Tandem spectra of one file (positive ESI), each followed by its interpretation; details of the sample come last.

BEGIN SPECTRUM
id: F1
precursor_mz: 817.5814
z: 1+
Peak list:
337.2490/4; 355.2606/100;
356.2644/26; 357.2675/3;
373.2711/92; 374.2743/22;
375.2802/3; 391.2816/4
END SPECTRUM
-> Ion formula C48H81O10+; adduct and structure open. Likely class: Steroids and steroid derivatives. Confidence 1.00. RT = 5.4 min.
Fragment ions: 391.2816 = C24H39O4+; 373.2711 = C24H37O3+; 355.2606 = C24H35O2+

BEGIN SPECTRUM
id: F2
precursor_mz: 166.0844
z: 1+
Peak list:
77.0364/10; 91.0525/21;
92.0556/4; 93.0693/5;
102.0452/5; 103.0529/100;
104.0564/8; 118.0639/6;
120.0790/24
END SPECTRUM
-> [M+H]+ of Phenylalanine (C9H11NO2); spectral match. NC(Cc1ccccc1)C(=O)O. RT = 1.0 min.
Fragment ions: 120.0790 = C8H10N+ phenylalanine immonium; 118.0639 = C8H8N+ (loss of CH4O2); 103.0529 = C8H7+ (loss of CH5NO2); 93.0693 = C7H9+ (*Cc1ccccc1); 91.0525 = C7H7+ benzyl/tropylium

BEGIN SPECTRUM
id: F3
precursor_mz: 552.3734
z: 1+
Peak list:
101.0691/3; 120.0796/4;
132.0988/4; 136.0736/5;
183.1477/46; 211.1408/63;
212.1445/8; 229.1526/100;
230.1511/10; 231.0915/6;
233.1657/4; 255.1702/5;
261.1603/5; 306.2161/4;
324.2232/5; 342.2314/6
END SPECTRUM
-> C28H50N5O6+; most likely C28H49N5O6 as [M+H]+. No structure assigned. Confidence 0.94. RT = 4.2 min.
Fragment ions: 342.2314 = C12H32N5O6+; 261.1603 = C20H21+; 230.1511 = C15H20NO+; 229.1526 = C11H21N2O3+; 183.1477 = C10H19N2O+; 136.0736 = C8H10NO+
Ranked candidates for C28H49N5O6 [M+H]+: 0.33 CC(C)CC(N)C(=O)N1CCCC1C(=O)NC(CC(C)C)C(=O)N1CCCC1C(=O)NC(CC(C)C)C(=O)O; 0.10 CCC(C)C(N)C(=O)N1CCCC1C(=O)NC(C(=O)N1CCCC1C(=O)NC(C(=O)O)C(C)CC)C(C)CC (in silico); 0.57 not listed

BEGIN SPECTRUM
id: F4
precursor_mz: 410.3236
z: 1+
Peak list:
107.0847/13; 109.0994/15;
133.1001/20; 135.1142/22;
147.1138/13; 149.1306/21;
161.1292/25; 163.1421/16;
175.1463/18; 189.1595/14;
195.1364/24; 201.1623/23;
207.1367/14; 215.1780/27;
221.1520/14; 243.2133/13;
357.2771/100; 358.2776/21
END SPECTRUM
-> C24H40O4, [M+NH4]+: ChenoDeoxyCholic acid or an isomer (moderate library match). CC(CCC(=O)O)C1CCC2C3C(O)CC4CC(O)CCC4(C)C3CCC12C Ambiguous: Deoxycholic acid (CC(CCC(=O)O)C1CCC2C3CCC4CC(O)CCC4(C)C3CC(O)C12C) fits too. RT = 6.3 min.
Fragment ions: 357.2771 = C24H37O2+ (loss of 2 H2O + NH3); 221.1520 = C14H21O2+; 215.1780 = C16H23+; 207.1367 = C13H19O2+; 201.1623 = C15H21+; 195.1364 = C12H19O2+; 175.1463 = C13H19+; 149.1306 = C11H17+; 135.1142 = C10H15+; 133.1001 = C10H13+; 109.0994 = C8H13+; 107.0847 = C8H11+

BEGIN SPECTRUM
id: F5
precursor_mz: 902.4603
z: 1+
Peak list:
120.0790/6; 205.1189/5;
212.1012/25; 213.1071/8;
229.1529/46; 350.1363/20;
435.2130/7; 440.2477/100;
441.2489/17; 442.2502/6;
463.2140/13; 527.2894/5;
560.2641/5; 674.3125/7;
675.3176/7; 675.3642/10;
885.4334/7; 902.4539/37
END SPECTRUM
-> C42H64N9O13+; most likely C42H63N9O13 as [M+H]+. No structure assigned. Likely class: Peptidomimetics. Confidence 0.93. RT = 3.9 min.
Fragment ions: 902.4539 = precursor; 885.4334 = C42H61N8O13+ (loss of NH3); 229.1529 = C11H21N2O3+; 212.1012 = C9H14N3O3+; 120.0790 = C8H10N+
Ranked candidates for C42H63N9O13 [M+H]+: 0.27 CCC(C)C(NC(=O)C1CCCN1C(=O)C(CC(N)=O)NC(=O)C1CCCN1C(=O)C(NC(=O)C(CC(=O)O)NC(=O)C(CO)NC(=O)C(N)Cc1ccccc1)C(C)CC)C(=O)O; 0.73 not listed

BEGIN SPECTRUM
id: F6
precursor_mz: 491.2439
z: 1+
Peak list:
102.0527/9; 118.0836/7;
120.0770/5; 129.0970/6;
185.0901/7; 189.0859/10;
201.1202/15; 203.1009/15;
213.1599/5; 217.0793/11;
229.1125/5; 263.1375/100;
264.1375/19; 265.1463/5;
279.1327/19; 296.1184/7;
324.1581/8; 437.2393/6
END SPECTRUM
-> C24H35N4O7+; most likely C24H34N4O7 as [M+H]+. No structure assigned. Confidence 0.92. RT = 3.4 min.
Fragment ions: 324.1581 = C20H22NO3+; 279.1327 = C14H19N2O4+; 265.1463 = C9H21N4O5+; 264.1375 = C18H18NO+; 263.1375 = C14H19N2O3+; 229.1125 = C5H17N4O6+; 217.0793 = C8H13N2O5+; 213.1599 = C16H21+; 203.1009 = C8H15N2O4+; 201.1202 = C9H17N2O3+; 189.0859 = C7H13N2O4+; 185.0901 = C8H13N2O3+
Ranked candidates for C24H34N4O7 [M+H]+: 0.20 CCC(C)C(NC(=O)C(N)CC(=O)O)C(=O)N1CCCC1C(=O)NC(Cc1ccccc1)C(=O)O; 0.08 CC(C)C(NC(=O)C(N)CCC(=O)O)C(=O)N1CCCC1C(=O)NC(Cc1ccccc1)C(=O)O (in silico); 0.72 not listed

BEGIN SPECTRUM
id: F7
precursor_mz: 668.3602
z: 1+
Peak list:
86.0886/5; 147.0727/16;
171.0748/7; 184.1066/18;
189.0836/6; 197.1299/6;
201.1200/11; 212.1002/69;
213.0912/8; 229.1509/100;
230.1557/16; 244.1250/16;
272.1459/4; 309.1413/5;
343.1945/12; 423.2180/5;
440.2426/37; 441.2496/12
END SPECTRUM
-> C30H50N7O10+; most likely C30H49N7O10 as [M+H]+. No structure assigned. Likely class: Peptidomimetics. Confidence 0.94. RT = 3.5 min.
Fragment ions: 212.1002 = C9H14N3O3+; 197.1299 = C15H17+; 184.1066 = C8H14N3O2+; 171.0748 = C7H11N2O3+

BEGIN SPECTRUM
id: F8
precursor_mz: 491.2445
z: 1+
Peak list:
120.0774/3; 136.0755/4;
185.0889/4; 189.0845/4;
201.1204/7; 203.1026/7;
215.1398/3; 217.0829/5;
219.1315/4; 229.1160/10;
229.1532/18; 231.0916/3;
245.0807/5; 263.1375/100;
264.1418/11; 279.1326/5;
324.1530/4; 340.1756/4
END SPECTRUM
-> C24H35N4O7+; most likely C24H34N4O7 as [M+H]+. No structure assigned. Confidence 0.91. RT = 3.4 min.
Fragment ions: 279.1326 = C14H19N2O4+; 263.1375 = C14H19N2O3+; 245.0807 = C15H9N4+; 229.1532 = C11H21N2O3+; 229.1160 = C10H17N2O4+; 217.0829 = C13H13O3+; 201.1204 = C9H17N2O3+; 189.0845 = C7H13N2O4+; 185.0889 = C8H13N2O3+
Ranked candidates for C24H34N4O7 [M+H]+: 0.20 CCC(C)C(NC(=O)C(N)CC(=O)O)C(=O)N1CCCC1C(=O)NC(Cc1ccccc1)C(=O)O; 0.08 CC(C)C(NC(=O)C(N)CCC(=O)O)C(=O)N1CCCC1C(=O)NC(Cc1ccccc1)C(=O)O (in silico); 0.72 not listed

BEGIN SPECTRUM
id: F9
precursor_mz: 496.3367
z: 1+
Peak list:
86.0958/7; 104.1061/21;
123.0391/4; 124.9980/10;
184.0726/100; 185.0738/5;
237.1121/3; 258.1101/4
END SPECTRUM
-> Fragments are those of a lysophosphatidylcholine. Mass fits LPC 16:0, C24H50NO7P, as [M+H]+. RT = 6.7 min.
Fragment ions: 124.9980 = C2H6O4P+; 104.1061 = C5H14NO+; 86.0958 = C5H12N+

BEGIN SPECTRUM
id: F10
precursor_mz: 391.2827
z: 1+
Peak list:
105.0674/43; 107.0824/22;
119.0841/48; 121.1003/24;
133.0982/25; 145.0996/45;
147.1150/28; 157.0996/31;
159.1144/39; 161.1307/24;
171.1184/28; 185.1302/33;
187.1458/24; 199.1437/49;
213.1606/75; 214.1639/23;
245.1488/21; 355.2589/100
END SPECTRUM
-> cholic acid, CC(CCC(=O)O)C1CCC2C3C(O)CC4CC(O)CCC4(C)C3CC(O)C12C or a close isomer (C24H40O5, [M+H-H2O]+). Likely class: Steroids and steroid derivatives. Confidence 0.95. RT = 5.4 min.
Fragment ions: 355.2589 = C24H35O2+ (loss of 2 H2O); 213.1606 = C16H21+; 187.1458 = C14H19+; 185.1302 = C14H17+; 161.1307 = C12H17+; 159.1144 = C12H15+; 157.0996 = C12H13+; 147.1150 = C11H15+; 145.0996 = C11H13+; 121.1003 = C9H13+; 119.0841 = C9H11+
Ranked candidates: 0.16 3alpha,12alpha-Dihydroxy-5beta-chol-8-en-24-oic Acid, CC(CCC(=O)O)C1CCC2C3=C(CC(O)C21C)C1(C)CCC(O)CC1CC3 as [M+H]+; 0.10 cholic acid, CC(CCC(=O)O)C1CCC2C3C(O)CC4CC(O)CCC4(C)C3CC(O)C12C as [M+H-H2O]+; 0.03 avicholic acid, CC(CCC(=O)O)C1C(O)CC2C3C(O)CC4CC(O)CCC4(C)C3CCC21C as [M+H-H2O]+; 0.71 not listed

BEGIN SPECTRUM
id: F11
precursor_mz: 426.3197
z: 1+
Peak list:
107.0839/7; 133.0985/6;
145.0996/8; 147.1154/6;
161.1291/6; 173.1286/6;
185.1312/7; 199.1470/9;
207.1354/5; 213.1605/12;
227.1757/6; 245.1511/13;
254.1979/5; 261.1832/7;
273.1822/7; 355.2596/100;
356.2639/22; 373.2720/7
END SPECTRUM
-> [M+NH4]+ of C24H40O5. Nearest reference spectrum cholic acid, CC(CCC(=O)O)C1CCC2C3C(O)CC4CC(O)CCC4(C)C3CC(O)C12C; the fit is partial, so an isomer is as likely. RT = 5.4 min.
Fragment ions: 355.2596 = C24H35O2+ (loss of H9NO3); 227.1757 = C17H23+; 213.1605 = C16H21+; 199.1470 = C15H19+; 185.1312 = C14H17+; 147.1154 = C11H15+; 145.0996 = C11H13+; 133.0985 = C10H13+; 107.0839 = C8H11+

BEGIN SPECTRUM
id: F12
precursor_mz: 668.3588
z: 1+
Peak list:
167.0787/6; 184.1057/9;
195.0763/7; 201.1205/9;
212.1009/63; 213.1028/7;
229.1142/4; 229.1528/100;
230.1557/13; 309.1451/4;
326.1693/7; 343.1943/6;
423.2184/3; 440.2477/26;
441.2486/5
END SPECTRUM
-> C30H50N7O10+; most likely C30H49N7O10 as [M+H]+. No structure assigned. Likely class: Peptidomimetics. Confidence 1.00. RT = 3.6 min.
Fragment ions: 229.1528 = C11H21N2O3+; 212.1009 = C9H14N3O3+; 201.1205 = C9H17N2O3+; 184.1057 = C8H14N3O2+

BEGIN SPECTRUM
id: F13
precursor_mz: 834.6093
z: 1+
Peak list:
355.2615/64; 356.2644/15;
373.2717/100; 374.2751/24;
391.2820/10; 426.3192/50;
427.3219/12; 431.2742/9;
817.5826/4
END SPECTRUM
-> Ion formula C48H84NO10+; adduct and structure open. Likely class: Steroids and steroid derivatives. Confidence 0.97. RT = 5.4 min.
Fragment ions: 431.2742 = C26H39O5+; 426.3192 = C24H44NO5+; 391.2820 = C24H39O4+; 373.2717 = C24H37O3+; 355.2615 = C24H35O2+

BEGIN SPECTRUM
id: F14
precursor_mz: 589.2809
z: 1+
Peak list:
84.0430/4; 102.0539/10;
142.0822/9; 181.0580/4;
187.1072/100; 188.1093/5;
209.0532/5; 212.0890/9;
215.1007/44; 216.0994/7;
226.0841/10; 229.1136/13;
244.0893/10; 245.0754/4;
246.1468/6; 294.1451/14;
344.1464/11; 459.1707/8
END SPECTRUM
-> C24H41N6O11+; most likely C24H40N6O11 as [M+H]+. No structure assigned. Confidence 0.95. RT = 3.2 min.
Fragment ions: 294.1451 = C19H20NO2+; 246.1468 = C15H20NO2+; 244.0893 = C9H14N3O5+; 229.1136 = C5H17N4O6+; 226.0841 = C14H12NO2+; 216.0994 = C13H14NO2+; 212.0890 = C10H14NO4+; 187.1072 = C8H15N2O3+; 181.0580 = C8H9N2O3+; 102.0539 = C4H8NO2+
Ranked candidates for C24H40N6O11 [M+H]+: 0.07 CC(C)CC(NC(=O)C(CC(N)=O)NC(=O)C(CCC(=O)O)NC(=O)C(NC(=O)C(N)CC(=O)O)C(C)C)C(=O)O (in silico); 0.04 CCC(C)C(NC(=O)C(CC(N)=O)NC(=O)C(CCC(=O)O)NC(=O)C(NC(=O)C(N)CC(=O)O)C(C)C)C(=O)O (in silico); 0.89 not listed

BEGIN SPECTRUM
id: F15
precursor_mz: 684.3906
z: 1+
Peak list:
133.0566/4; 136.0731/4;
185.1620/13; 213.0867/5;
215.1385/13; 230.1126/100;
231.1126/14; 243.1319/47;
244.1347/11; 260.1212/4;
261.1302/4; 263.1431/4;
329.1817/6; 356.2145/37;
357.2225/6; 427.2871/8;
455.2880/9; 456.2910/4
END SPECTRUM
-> C31H54N7O10+; most likely C31H53N7O10 as [M+H]+. No structure assigned. Likely class: Carboxylic acids and derivatives. Confidence 0.91. RT = 3.5 min.
Fragment ions: 329.1817 = C19H25N2O3+; 263.1431 = C8H19N6O4+; 231.1126 = C18H15+; 215.1385 = C10H19N2O3+; 213.0867 = C10H9N6+; 185.1620 = C10H21N2O+

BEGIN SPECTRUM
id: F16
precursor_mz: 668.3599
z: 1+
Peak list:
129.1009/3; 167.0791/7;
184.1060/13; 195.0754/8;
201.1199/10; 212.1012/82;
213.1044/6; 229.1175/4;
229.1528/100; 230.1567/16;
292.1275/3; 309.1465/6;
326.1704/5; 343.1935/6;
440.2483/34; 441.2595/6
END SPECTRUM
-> C30H50N7O10+; most likely C30H49N7O10 as [M+H]+. No structure assigned. Confidence 0.98. RT = 3.6 min.
Fragment ions: 229.1528 = C11H21N2O3+; 212.1012 = C9H14N3O3+; 195.0754 = C9H11N2O3+; 184.1060 = C8H14N3O2+; 167.0791 = C8H11N2O2+

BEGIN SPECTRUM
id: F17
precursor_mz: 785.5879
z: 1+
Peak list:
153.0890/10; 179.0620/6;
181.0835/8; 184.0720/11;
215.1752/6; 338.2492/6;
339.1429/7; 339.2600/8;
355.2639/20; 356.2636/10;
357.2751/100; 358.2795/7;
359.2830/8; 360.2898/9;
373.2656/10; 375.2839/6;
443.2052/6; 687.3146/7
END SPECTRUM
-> Ion formula C48H81O8+; adduct and structure open. Confidence 0.99. RT = 6.4 min.
Fragment ions: 375.2839 = C24H39O3+; 357.2751 = C24H37O2+; 339.1429 = C17H23O7+; 181.0835 = C10H13O3+; 153.0890 = C9H13O2+

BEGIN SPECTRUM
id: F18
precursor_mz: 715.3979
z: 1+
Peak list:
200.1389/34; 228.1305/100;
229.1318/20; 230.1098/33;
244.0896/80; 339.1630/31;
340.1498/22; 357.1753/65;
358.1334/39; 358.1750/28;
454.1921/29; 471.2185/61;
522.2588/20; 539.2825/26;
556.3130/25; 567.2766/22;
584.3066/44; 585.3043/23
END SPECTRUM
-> C31H55N8O11+; most likely C31H54N8O11 as [M+H]+. No structure assigned. Confidence 0.96. RT = 3.7 min.
Fragment ions: 454.1921 = C19H28N5O8+; 244.0896 = C9H14N3O5+

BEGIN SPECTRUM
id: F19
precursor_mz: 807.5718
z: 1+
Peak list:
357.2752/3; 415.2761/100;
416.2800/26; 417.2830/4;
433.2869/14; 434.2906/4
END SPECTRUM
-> Ion formula C48H80NaO8+; adduct and structure open. Likely class: Steroids and steroid derivatives. Confidence 1.00. RT = 6.3 min.
Fragment ions: 415.2761 = C24H40NaO4+

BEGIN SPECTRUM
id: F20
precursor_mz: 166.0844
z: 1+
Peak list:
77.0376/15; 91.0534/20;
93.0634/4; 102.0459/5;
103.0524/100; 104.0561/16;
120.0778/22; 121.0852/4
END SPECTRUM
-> C9H11NO2, [M+H]+: Phenylalanine or an isomer (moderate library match). NC(Cc1ccccc1)C(=O)O. RT = 0.7 min.
Fragment ions: 103.0524 = C8H7+ (loss of CH5NO2); 91.0534 = C7H7+ (loss of C2H5NO2); 77.0376 = C6H5+ (loss of C3H7NO2)

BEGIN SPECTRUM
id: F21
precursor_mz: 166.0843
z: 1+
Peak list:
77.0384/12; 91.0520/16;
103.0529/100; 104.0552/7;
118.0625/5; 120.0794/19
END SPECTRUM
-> Level 3: C9H11NO2 | [M+H]+ | Phenylalanine or isomer | NC(Cc1ccccc1)C(=O)O. RT = 0.7 min.
Fragment ions: 120.0794 = C8H10N+ (loss of CH2O2); 103.0529 = C8H7+ (loss of CH5NO2); 91.0520 = C7H7+ (loss of C2H5NO2); 77.0384 = C6H5+ (loss of C3H7NO2)

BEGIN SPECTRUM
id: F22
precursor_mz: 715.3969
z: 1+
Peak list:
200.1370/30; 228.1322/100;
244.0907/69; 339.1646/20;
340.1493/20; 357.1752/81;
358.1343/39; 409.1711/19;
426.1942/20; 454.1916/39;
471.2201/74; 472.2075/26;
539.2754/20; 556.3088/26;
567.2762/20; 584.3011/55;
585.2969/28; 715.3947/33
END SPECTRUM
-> C31H55N8O11+; most likely C31H54N8O11 as [M+H]+. No structure assigned. Confidence 0.98. RT = 3.7 min.
Fragment ions: 715.3947 = precursor; 471.2201 = C23H35O10+; 454.1916 = C19H28N5O8+; 228.1322 = C10H18N3O3+; 200.1370 = C9H18N3O2+

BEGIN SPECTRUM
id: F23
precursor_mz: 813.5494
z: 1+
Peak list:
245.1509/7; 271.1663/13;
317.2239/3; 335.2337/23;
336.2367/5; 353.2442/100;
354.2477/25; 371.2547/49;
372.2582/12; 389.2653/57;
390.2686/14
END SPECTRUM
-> Ion formula C48H77O10+; adduct and structure open. Likely class: Steroids and steroid derivatives. Confidence 1.00. RT = 5.1 min.
Fragment ions: 389.2653 = C24H37O4+; 371.2547 = C24H35O3+; 353.2442 = C24H33O2+; 335.2337 = C24H31O+; 271.1663 = C18H23O2+; 245.1509 = C16H21O2+

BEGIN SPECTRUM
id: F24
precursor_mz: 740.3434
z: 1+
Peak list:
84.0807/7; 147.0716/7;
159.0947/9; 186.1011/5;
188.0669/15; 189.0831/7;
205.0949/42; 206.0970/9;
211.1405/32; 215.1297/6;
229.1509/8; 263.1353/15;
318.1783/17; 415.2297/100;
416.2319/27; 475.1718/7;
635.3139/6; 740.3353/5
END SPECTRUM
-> Formula only (level 4): C39H43F2N9O4, [M+H]+. RT = 3.9 min.
Fragment ions: 740.3353 = precursor; 84.0807 = C5H10N+

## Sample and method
Species: Mus musculus
Mass spectrometer: maXis
Study design: Fecal cultures were incubated with microbially conjugated bile acids (amino acid conjugates of Gly, Ile, Leu, Phe, Tyr) at three concentrations. Blanks, extraction blanks, no-sample wells and unexposed fecal samples serve as controls.
Preparation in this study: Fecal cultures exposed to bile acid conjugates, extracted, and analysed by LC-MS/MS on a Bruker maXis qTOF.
Sample metadata: material: fecal culture; method: LC-MS maXis; dose: 5 uM; treatment: Gly-conjugated bile acid
Dataset: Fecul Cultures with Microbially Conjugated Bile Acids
Keywords: Bile acid
